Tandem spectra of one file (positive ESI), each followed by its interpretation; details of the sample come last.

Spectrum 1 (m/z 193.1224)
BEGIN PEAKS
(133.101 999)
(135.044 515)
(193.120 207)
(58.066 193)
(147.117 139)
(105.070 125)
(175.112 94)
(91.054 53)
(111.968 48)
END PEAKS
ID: Ion formula C12H17O2+; adduct and structure open. Confidence 1.00. Retention 157 s.
Annotated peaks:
- 91.054 C7H7+
- 105.070 C8H9+ loss of C4H8O2
- 133.101 C10H13+ loss of C2H4O2
- 135.044 C8H7O2+ loss of C4H10
- 147.117 C11H15+ loss of CH2O2
- 175.112 C12H15O+ loss of H2O

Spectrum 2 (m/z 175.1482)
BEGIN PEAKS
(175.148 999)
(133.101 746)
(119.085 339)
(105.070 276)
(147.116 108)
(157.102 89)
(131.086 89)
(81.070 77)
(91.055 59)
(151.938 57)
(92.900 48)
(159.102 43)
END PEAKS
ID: Ion formula C13H19+; adduct and structure open. Confidence 1.00. Retention 157 s.
Chance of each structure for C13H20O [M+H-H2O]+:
- 2,5,5-trimethyl-1,3,6,7-tetrahydronaphthalen-2-ol, CC1(O)CC=C2C(=CCCC2(C)C)C1, p=0.12
- CC1=CC2=CC(O)CC(C)(C)C2CC1 (in silico), p=0.03
- none of these, p=0.85
Annotated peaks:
- 81.070 C6H9+ loss of C7H10
- 91.055 C7H7+ loss of C6H12
- 105.070 C8H9+ loss of C5H10
- 119.085 C9H11+ loss of C4H8
- 131.086 C10H11+ loss of C3H8
- 133.101 C10H13+ loss of C3H6
- 147.116 C11H15+ loss of C2H4
- 175.148 C13H19+ (precursor)

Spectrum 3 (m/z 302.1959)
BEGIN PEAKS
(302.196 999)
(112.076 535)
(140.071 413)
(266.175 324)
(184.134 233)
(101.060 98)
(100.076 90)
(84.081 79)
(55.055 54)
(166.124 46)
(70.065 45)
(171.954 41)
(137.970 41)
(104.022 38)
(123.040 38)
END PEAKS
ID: Likely formula C15H27NO5 ([M+H]+, ion C15H28NO5+). Confidence 0.92. Retention 158 s.
Annotated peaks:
- 55.055 C4H7+
- 70.065 C4H8N+
- 84.081 C5H10N+
- 100.076 C5H10NO+
- 101.060 C5H9O2+
- 112.076 C6H10NO+
- 140.071 C7H10NO2+
- 184.134 C10H18NO2+
- 266.175 C15H24NO3+ loss of 2 H2O
- 302.196 C15H28NO5+ (precursor)

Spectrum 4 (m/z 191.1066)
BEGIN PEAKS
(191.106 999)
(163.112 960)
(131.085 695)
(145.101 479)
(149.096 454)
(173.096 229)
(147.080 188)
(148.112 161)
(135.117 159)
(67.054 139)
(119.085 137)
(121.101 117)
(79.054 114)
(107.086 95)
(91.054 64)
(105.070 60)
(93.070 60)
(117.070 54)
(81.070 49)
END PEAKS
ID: Ion formula C12H15O2+; adduct and structure open. May be an in-source fragment. Confidence 1.00. Retention 160 s.
Annotated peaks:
- 67.054 C5H7+
- 79.054 C6H7+
- 81.070 C6H9+
- 91.054 C7H7+
- 93.070 C7H9+ loss of C5H6O2
- 105.070 C8H9+ loss of C4H6O2
- 107.086 C8H11+ loss of C4H4O2
- 117.070 C9H9+ loss of C3H6O2
- 119.085 C9H11+ loss of C3H4O2
- 121.101 C9H13+ loss of C3H2O2
- 131.085 C10H11+ loss of C2H4O2
- 135.117 C10H15+ loss of C2O2
- 145.101 C11H13+ loss of CH2O2
- 147.080 C10H11O+ loss of C2H4O
- 149.096 C10H13O+ loss of C2H2O
- 163.112 C11H15O+ loss of CO
- 173.096 C12H13O+ loss of H2O
- 191.106 C12H15O2+ (precursor)

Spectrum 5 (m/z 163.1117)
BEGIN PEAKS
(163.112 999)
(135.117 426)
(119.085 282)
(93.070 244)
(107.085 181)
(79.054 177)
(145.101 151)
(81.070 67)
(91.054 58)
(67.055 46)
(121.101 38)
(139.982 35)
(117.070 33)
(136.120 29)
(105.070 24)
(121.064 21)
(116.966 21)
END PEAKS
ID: Ion formula C11H15O+; adduct and structure open. Confidence 1.00. Retention 160 s.
Annotated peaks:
- 67.055 C5H7+ loss of C6H8O
- 79.054 C6H7+ loss of C5H8O
- 81.070 C6H9+ loss of C5H6O
- 91.054 C7H7+ loss of C4H8O
- 93.070 C7H9+ loss of C4H6O
- 105.070 C8H9+ loss of C3H6O
- 107.085 C8H11+ loss of C3H4O
- 117.070 C9H9+ loss of C2H6O
- 119.085 C9H11+ loss of C2H4O
- 121.064 C8H9O+ loss of C3H6
- 121.101 C9H13+ loss of C2H2O
- 135.117 C10H15+ loss of CO
- 145.101 C11H13+ loss of H2O
- 163.112 C11H15O+ (precursor)

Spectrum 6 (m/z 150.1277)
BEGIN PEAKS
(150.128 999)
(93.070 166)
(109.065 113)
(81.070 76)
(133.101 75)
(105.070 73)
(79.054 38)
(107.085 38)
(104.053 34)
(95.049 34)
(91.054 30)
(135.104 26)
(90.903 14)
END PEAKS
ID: Ion formula C10H16N+; adduct and structure open. Confidence 0.99. Retention 163 s.
Annotated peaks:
- 79.054 C6H7+ loss of C4H9N
- 81.070 C6H9+ loss of C4H7N
- 91.054 C7H7+ loss of C3H9N
- 93.070 C7H9+ loss of C3H7N
- 105.070 C8H9+ loss of C2H7N
- 107.085 C8H11+ loss of C2H5N
- 133.101 C10H13+ loss of NH3
- 135.104 C9H13N+•
- 150.128 C10H16N+ (precursor)

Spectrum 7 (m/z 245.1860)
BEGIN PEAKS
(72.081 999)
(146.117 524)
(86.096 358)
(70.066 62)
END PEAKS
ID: Likely formula C12H24N2O3 ([M+H]+, ion C12H25N2O3+). Class: Carboxylic acids and derivatives. Confidence 1.00. Retention 163 s.
Annotated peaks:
- 70.066 C4H8N+
- 72.081 C4H10N+
- 86.096 C5H12N+
- 146.117 C7H16NO2+ loss of C5H9NO

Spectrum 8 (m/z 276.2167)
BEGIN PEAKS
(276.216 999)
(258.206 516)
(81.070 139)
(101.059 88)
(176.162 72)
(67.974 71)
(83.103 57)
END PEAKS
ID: Ion formula C14H30NO4+; adduct and structure open. Confidence 0.99. Retention 164 s.
Annotated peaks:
- 81.070 C6H9+
- 101.059 C5H9O2+
- 258.206 C14H28NO3+ loss of H2O
- 276.216 C14H30NO4+ (precursor)

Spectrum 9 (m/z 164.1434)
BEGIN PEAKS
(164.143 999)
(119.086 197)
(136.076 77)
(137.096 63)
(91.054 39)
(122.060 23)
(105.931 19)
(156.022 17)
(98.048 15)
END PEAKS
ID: Ion formula C11H18N+; adduct and structure open. Confidence 0.99. Retention 164 s.
Annotated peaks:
- 91.054 C7H7+ loss of C4H11N
- 119.086 C9H11+ loss of C2H7N
- 164.143 C11H18N+ (precursor)

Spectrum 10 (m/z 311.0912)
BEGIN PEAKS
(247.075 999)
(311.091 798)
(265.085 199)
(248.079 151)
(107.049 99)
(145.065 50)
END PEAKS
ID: Ion formula C18H15O5+; adduct and structure open. Confidence 1.00. Retention 191 s.
Annotated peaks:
- 107.049 C7H7O+
- 145.065 C10H9O+
- 247.075 C17H11O2+ loss of CH2O2 + H2O
- 265.085 C17H13O3+ loss of CH2O2
- 311.091 C18H15O5+ (precursor)

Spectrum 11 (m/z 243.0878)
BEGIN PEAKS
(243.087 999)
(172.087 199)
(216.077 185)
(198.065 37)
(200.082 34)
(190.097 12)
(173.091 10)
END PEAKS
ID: [M+H]+ of lumichrome (C12H10N4O2); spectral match. Cc1cc2nc3nc(O)nc(O)c3nc2cc1C. Compound class: Organoheterocyclic compounds > Pteridines and derivatives. Retention 194 s.
Annotated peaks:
- 172.087 C10H10N3+ loss of C2HNO2
- 198.065 C11H8N3O+ loss of CH3NO
- 200.082 C11H10N3O+ loss of HNCO
- 216.077 C11H10N3O2+ loss of HCN
- 243.087 C12H11N4O2+ (precursor)

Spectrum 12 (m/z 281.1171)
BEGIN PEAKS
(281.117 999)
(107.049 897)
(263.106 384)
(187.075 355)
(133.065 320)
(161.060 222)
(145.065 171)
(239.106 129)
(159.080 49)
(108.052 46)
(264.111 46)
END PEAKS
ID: Ion formula C18H17O3+; adduct and structure open. Confidence 1.00. Retention 195 s.
Annotated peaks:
- 107.049 C7H7O+
- 133.065 C9H9O+
- 145.065 C10H9O+
- 159.080 C11H11O+
- 161.060 C10H9O2+
- 187.075 C12H11O2+ loss of C6H6O
- 239.106 C16H15O2+ loss of C2H2O
- 263.106 C18H15O2+ loss of H2O
- 281.117 C18H17O3+ (precursor)

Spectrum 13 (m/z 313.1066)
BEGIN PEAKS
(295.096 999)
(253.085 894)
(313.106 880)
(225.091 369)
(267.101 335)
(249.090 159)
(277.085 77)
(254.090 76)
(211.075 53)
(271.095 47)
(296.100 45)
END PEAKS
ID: Likely formula C18H16O5 ([M+H]+, ion C18H17O5+). Confidence 0.90. Retention 203 s.
Annotated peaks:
- 211.075 C14H11O2+
- 225.091 C15H13O2+ loss of C3H4O3
- 249.090 C17H13O2+ loss of CH2O2 + H2O
- 253.085 C16H13O3+ loss of C2H4O2
- 267.101 C17H15O3+ loss of CH2O2
- 271.095 C16H15O4+ loss of C2H2O
- 277.085 C18H13O3+ loss of 2 H2O
- 295.096 C18H15O4+ loss of H2O
- 313.106 C18H17O5+ (precursor)

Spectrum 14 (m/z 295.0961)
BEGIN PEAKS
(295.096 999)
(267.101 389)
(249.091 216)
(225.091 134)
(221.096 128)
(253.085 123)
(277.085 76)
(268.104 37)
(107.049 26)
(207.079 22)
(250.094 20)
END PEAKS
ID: Ion formula C18H15O4+; adduct and structure open. Confidence 1.00. Retention 204 s.
Annotated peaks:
- 107.049 C7H7O+
- 207.079 C15H11O+ loss of C3H4O3
- 221.096 C16H13O+ loss of C2H2O3
- 225.091 C15H13O2+ loss of C3H2O2
- 249.091 C17H13O2+ loss of CH2O2
- 253.085 C16H13O3+ loss of C2H2O
- 267.101 C17H15O3+ loss of CO
- 277.085 C18H13O3+ loss of H2O
- 295.096 C18H15O4+ (precursor)

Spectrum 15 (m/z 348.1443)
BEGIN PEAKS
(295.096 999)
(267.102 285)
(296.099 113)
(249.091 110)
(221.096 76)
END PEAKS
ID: Ion formula C18H22NO6+; adduct and structure open. Confidence 0.99. Retention 204 s.
Annotated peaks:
- 221.096 C16H13O+
- 249.091 C17H13O2+ loss of CH9NO4
- 267.102 C17H15O3+ loss of CH7NO3
- 295.096 C18H15O4+ loss of 2 H2O + NH3

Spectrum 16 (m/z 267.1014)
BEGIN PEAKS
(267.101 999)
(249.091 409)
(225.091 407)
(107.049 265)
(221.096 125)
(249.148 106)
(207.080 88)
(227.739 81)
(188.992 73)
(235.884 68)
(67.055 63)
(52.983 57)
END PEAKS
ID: Ion formula C17H15O3+; adduct and structure open. Confidence 1.00. Retention 205 s.
Annotated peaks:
- 67.055 C5H7+
- 107.049 C7H7O+
- 207.080 C15H11O+ loss of C2H4O2
- 221.096 C16H13O+ loss of CH2O2
- 225.091 C15H13O2+ loss of C2H2O
- 249.091 C17H13O2+ loss of H2O
- 267.101 C17H15O3+ (precursor)

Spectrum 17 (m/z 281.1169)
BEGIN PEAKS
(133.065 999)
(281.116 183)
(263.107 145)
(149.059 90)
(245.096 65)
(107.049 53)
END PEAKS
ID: Ion formula C18H17O3+; adduct and structure open. Class: Furanoid lignans. Confidence 0.98. Retention 215 s.
Annotated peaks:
- 107.049 C7H7O+
- 133.065 C9H9O+
- 149.059 C9H9O2+
- 245.096 C18H13O+ loss of 2 H2O
- 263.107 C18H15O2+ loss of H2O
- 281.116 C18H17O3+ (precursor)

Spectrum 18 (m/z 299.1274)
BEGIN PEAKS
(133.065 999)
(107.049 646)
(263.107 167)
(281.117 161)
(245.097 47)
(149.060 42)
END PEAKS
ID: C18H18O4, seen as [M+H]+. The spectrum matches Enterolactone, O=C1OCC(Cc2cccc(O)c2)C1Cc1cccc(O)c1 (MSI level 2). Isomers are not excluded. Class: Lignans, neolignans and related compounds / Furanoid lignans. Retention 216 s.
Annotated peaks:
- 107.049 C7H7O+ (*Cc1cccc(O)c1)
- 133.065 C9H9O+
- 149.060 C9H9O2+
- 245.097 C18H13O+ loss of 3 H2O
- 263.107 C18H15O2+ loss of 2 H2O
- 281.117 C18H17O3+ loss of H2O

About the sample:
Organism: Rattus norvegicus
MS platform: Q Exactive
Setting: site NY
Material: cecum
Method: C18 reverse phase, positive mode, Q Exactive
Extract: 50% MeOH
Study: CMI - SEED - Cecum Metabolomics
